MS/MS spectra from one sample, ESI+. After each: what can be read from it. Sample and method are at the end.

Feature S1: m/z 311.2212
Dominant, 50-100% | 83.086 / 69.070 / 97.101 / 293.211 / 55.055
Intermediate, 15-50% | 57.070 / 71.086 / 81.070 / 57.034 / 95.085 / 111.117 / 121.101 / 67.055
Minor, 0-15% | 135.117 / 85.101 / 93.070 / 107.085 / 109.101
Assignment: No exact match. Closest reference: FA 18:2;O ([M+H]+ 297.2424), shifted by +13.9793 (+O -H2). 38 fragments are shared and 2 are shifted. So [M+H]+ of C18H30O4. Most simply CH2 oxidized to a carbonyl, position undetermined. The link is tentative. Elutes at 6.1 min.
Assigned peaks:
293.211 C18H29O3+ (H2O lost)
111.117 C8H15+
109.101 C8H13+
107.085 C8H11+
97.101 C7H13+
95.085 C7H11+
93.070 C7H9+
85.101 C6H13+
83.086 C6H11+
81.070 C6H9+
71.086 C5H11+
69.070 C5H9+
67.055 C5H7+
57.070 C4H9+
55.055 C4H7+

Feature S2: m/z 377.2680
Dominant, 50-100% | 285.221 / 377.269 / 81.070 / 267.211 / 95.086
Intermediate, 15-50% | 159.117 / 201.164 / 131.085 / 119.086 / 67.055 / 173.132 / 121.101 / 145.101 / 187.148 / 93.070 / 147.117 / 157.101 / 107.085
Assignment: The ion is C23H37O4+. Elutes at 6.1 min.
Assigned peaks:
377.269 precursor
285.221 C20H29O+ (C3H8O3 lost)
267.211 C20H27+
201.164 C15H21+
187.148 C14H19+
173.132 C13H17+
159.117 C12H15+
157.101 C12H13+
119.086 C9H11+
107.085 C8H11+
95.086 C7H11+
93.070 C7H9+
81.070 C6H9+
67.055 C5H7+

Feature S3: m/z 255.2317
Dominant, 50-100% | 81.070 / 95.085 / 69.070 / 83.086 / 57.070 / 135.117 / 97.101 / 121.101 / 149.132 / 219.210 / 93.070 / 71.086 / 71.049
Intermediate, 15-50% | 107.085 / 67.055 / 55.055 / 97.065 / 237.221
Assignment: The ion is C16H31O2+. Class: Fatty Acyls. Elutes at 6.2 min.
Assigned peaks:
237.221 C16H29O+ (H2O lost)
219.210 C16H27+ (2 H2O lost)
107.085 C8H11+
97.101 C7H13+
97.065 C6H9O+
95.085 C7H11+
93.070 C7H9+
83.086 C6H11+
81.070 C6H9+
71.086 C5H11+
71.049 C4H7O+
69.070 C5H9+
67.055 C5H7+
57.070 C4H9+
55.055 C4H7+

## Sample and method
Source given for the study: environmental samples
MS platform: Q Exactive
Method: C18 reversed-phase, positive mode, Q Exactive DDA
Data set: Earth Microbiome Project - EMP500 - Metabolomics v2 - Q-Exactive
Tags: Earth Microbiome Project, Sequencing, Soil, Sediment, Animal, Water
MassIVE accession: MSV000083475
